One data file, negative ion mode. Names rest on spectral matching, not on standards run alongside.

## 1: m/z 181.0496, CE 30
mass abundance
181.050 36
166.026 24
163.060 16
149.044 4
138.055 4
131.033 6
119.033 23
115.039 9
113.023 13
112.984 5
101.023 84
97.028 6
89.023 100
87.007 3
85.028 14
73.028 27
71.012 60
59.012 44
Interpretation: Composition C9H9O4-; not identified further. (p = 1.00). Retention 11.3 min.
Annotated peaks: 181.050 C9H9O4- (precursor); 131.033 C5H7O4- (C4H2 lost); 115.039 C5H7O3- (C4H2O lost); 113.023 C5H5O3- (C4H4O lost); 101.023 C4H5O3- (C5H4O lost); 97.028 C5H5O2- (C4H4O2 lost); 89.023 C3H5O3- (C6H4O lost); 85.028 C4H5O2- (C5H4O2 lost); 73.028 C3H5O2-; 71.012 C3H3O2-; 59.012 C2H3O2-

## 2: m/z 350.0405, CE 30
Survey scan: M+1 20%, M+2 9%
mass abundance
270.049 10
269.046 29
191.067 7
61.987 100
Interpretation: Level 4: C15H10F2N3O3S-. Retention 9.2 min.
Annotated peaks: 191.067 C12H9F2-

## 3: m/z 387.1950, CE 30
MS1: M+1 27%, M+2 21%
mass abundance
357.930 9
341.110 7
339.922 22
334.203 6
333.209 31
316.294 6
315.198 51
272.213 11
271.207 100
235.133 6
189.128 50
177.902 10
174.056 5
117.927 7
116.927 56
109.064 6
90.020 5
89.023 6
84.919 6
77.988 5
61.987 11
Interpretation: Not annotated. Retention 10.2 min.

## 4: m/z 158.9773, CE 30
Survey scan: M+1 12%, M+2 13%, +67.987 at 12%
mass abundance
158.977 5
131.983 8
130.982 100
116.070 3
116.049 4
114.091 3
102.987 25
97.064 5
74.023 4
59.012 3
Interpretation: No confident match or formula. Retention 9.6 min.

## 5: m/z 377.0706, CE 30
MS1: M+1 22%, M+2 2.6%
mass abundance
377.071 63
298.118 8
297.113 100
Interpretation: Ion C18H17O7S-, likely [M-H]- of C18H18O7S; structure open. (p = 0.97). Retention 9.5 min.
Possible structures for C18H18O7S [M-H]- (probability): Enterolactone 3''-sulfate, O=C1OCC(Cc2cccc(OS(=O)(=O)O)c2)C1Cc1cccc(O)c1: 0.39; Enterolactone 3'-sulfate, O=C1OCC(Cc2cccc(O)c2)C1Cc1cccc(OS(=O)(=O)O)c1: 0.33; something else: 0.28
Annotated peaks: 297.113 C18H17O4- (SO3 lost)

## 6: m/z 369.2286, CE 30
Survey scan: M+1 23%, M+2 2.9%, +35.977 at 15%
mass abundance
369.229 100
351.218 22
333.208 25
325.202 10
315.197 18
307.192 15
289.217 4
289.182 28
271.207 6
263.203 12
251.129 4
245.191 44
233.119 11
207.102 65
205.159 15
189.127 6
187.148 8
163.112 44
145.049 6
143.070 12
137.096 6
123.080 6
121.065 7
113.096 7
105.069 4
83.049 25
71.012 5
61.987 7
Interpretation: Neutral formula C20H34O6 ([M-H]-); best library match 6-keto-PGF1a, SMILES CCCCCC(O)C=CC1C(O)CC(O)C1CC(=O)CCCCC(=O)O. Retention 9.0 min.
Annotated peaks: 369.229 C20H33O6- (precursor); 351.218 C20H31O5- (H2O lost); 325.202 C18H29O5- (C2H4O lost); 307.192 C18H27O4- (C2H6O2 lost); 289.182 C18H25O3- (C2H8O3 lost); 271.207 C19H27O- (CH6O5 lost); 245.191 C17H25O-; 207.102 C12H15O3-; 205.159 C14H21O-; 189.127 C13H17O-; 187.148 C14H19-; 163.112 C11H15O-; 143.070 C7H11O3-; 137.096 C9H13O-; 123.080 C8H11O-; 121.065 C8H9O-; 113.096 C7H13O-; 105.069 C8H9-; 83.049 C5H7O-

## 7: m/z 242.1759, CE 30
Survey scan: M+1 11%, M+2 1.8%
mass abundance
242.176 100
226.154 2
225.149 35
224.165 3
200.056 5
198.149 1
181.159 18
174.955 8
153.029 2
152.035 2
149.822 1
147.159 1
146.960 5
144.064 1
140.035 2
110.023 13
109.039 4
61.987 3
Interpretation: Ion C13H24NO3-, likely [M-H]- of C13H25NO3; structure open. Likely class: Fatty Acyls. (p = 0.96). Retention 9.4 min.
Possible structures for C13H25NO3 [M-H]- (probability): 13-amino-13-oxotridecanoic acid, NC(=O)CCCCCCCCCCCC(=O)O (in silico): 0.19; something else: 0.81
Annotated peaks: 242.176 C13H24NO3- (precursor); 225.149 C13H21O3- (NH3 lost); 224.165 C13H22NO2- (H2O lost); 198.149 C11H20NO2- (C2H4O lost); 181.159 C12H21O- (CH3NO2 lost); 110.023 C5H4NO2-

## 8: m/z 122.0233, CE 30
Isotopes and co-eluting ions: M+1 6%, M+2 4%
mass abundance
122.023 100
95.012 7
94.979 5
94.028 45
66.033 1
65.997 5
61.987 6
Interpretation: Composition C6H4NO2-; not identified further. (p = 0.91). Retention 10.7 min.
Annotated peaks: 122.023 C6H4NO2- (precursor); 95.012 C5H3O2- (HCN lost); 94.028 C5H4NO- (CO lost); 65.997 C3NO- (C3H4O lost)

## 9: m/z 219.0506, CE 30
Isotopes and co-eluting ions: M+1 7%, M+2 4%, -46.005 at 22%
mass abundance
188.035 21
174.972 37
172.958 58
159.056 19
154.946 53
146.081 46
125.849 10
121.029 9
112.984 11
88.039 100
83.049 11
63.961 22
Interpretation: Unknown. Retention 8.9 min.

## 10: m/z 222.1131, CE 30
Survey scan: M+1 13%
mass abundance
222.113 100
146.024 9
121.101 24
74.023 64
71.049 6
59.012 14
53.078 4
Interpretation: Ion C12H16NO3-, likely [M-H]- of C12H17NO3; structure open. Likely class: Carboxylic acids and derivatives. (p = 0.81). Retention 9.2 min.
Annotated peaks: 222.113 C12H16NO3- (precursor); 121.101 C9H13-; 74.023 C2H4NO2-; 71.049 C4H7O-; 59.012 C2H3O2-

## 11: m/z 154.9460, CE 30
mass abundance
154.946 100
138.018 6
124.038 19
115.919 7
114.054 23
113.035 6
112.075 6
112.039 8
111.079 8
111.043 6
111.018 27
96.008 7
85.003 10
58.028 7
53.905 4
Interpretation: No confident match or formula. Retention 10.0 min.

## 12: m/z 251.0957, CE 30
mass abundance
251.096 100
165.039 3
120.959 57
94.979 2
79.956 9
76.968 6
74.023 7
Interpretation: Ion C10H19O5S-, likely [M-H]- of C10H20O5S; structure open. Likely class: Organic sulfonic acids and derivatives. (p = 0.97). Retention 10.5 min.
Possible structures for C10H20O5S [M-H]- (probability): 2-octoxy-2-oxoethanesulfonic acid, CCCCCCCCOC(=O)CS(=O)(=O)O: 0.47; 2-(6-methylheptoxy)-2-oxoethanesulfonic acid, CC(C)CCCCCOC(=O)CS(=O)(=O)O: 0.06; CCCCC(CC)COC(=O)CS(=O)(=O)O (in silico): 0.05; something else: 0.42
Annotated peaks: 251.096 C10H19O5S- (precursor); 120.959 C2HO4S-; 76.968 CHO2S-

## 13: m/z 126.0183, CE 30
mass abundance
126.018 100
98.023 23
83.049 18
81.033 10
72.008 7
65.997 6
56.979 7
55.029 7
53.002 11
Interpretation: Composition C5H4NO3-; not identified further. (p = 0.90). Retention 8.9 min.
Annotated peaks: 126.018 C5H4NO3- (precursor); 98.023 C4H4NO2- (CO lost); 72.008 C2H2NO2- (C3H2O lost); 65.997 C3NO- (C2H4O2 lost); 53.002 C3HO- (C2H3NO2 lost)

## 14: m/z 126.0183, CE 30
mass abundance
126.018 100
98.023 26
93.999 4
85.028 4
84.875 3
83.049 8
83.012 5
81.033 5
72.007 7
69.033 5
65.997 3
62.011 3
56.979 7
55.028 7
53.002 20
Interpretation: Composition C5H4NO3-; not identified further. (p = 0.90). Retention 9.3 min.
Annotated peaks: 126.018 C5H4NO3- (precursor); 98.023 C4H4NO2- (CO lost); 83.012 C4H3O2- (HNCO lost); 72.007 C2H2NO2- (C3H2O lost); 65.997 C3NO- (C2H4O2 lost); 53.002 C3HO- (C2H3NO2 lost)

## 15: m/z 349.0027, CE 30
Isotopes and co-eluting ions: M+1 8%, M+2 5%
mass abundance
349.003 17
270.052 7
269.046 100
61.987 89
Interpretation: Not annotated. Retention 9.1 min.

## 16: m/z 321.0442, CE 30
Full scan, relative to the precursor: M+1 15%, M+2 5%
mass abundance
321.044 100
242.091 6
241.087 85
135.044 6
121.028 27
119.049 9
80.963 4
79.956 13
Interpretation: Ion C15H13O6S-, likely [M-H]- of C15H14O6S; structure open. (p = 0.96). Retention 9.1 min.
Possible structures for C15H14O6S [M-H]- (probability): O=S(=O)(O)Oc1ccc(C2COc3cc(O)ccc3C2)cc1: 0.50; O=S(=O)(O)Oc1ccc2c(c1)OCC(c1ccc(O)cc1)C2 (in silico): 0.03; something else: 0.47
Annotated peaks: 321.044 C15H13O6S- (precursor); 241.087 C15H13O3- (SO3 lost); 135.044 C8H7O2-; 121.028 C7H5O2-; 119.049 C8H7O-; 80.963 HO3S-

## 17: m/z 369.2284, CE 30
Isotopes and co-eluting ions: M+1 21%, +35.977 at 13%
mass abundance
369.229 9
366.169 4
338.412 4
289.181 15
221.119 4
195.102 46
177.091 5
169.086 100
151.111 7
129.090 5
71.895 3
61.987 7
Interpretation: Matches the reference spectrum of TXB2. Formula C20H34O6, ion [M-H]-, structure CCCCCC(O)C=CC1OC(O)CC(O)C1CC=CCCCC(=O)O. Retention 9.8 min.
Annotated peaks: 289.181 C18H25O3- (C2H8O3 lost); 195.102 C11H15O3-; 177.091 C11H13O2-; 169.086 C9H13O3-; 151.111 C10H15O-

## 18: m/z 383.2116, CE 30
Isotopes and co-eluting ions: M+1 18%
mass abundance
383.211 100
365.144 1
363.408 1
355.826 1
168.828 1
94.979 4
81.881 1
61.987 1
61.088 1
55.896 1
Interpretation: No confident match or formula. Retention 9.9 min.

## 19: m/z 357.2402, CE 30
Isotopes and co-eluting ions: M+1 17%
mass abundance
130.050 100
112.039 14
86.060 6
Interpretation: No annotation. Retention 9.0 min.

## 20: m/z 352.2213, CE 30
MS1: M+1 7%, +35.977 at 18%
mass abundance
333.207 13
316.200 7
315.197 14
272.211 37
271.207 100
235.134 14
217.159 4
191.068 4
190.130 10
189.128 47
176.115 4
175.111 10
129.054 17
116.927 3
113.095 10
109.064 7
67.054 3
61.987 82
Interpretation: No confident match or formula. Retention 10.3 min.

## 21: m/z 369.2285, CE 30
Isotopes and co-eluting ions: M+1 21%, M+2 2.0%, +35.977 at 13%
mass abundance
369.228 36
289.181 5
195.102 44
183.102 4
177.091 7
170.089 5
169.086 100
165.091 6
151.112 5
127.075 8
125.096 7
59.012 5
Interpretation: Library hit: TXB2; C20H34O6; [M-H]-; C(CCC=CCC1C(O)CC(O)OC1C=CC(O)CCCCC)C(=O)O. Retention 10.2 min.
Annotated peaks: 369.228 C20H33O6- (precursor); 289.181 C18H25O3- (C2H8O3 lost); 195.102 C11H15O3-; 177.091 C11H13O2-; 169.086 C9H13O3-; 151.112 C10H15O-; 125.096 C8H13O-; 59.012 C2H3O2- acetate or sugar cross-ring ion

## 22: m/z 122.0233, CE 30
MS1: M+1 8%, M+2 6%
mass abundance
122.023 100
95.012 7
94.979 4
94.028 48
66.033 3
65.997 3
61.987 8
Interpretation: Composition C6H4NO2-; not identified further. (p = 0.91). Retention 10.3 min.
Annotated peaks: 122.023 C6H4NO2- (precursor); 95.012 C5H3O2- (HCN lost); 94.028 C5H4NO- (CO lost); 66.033 C4H4N- (C2O2 lost); 65.997 C3NO- (C3H4O lost)

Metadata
Sample origin: Mus musculus
MS platform: Thermo Q Exactive Orbitrap
Strain: C57BL/6
Time: day 21 after surgery
Material: kidney
Method: negative mode
Treatment: unilateral ischemia-reperfusion (UIR)
Project: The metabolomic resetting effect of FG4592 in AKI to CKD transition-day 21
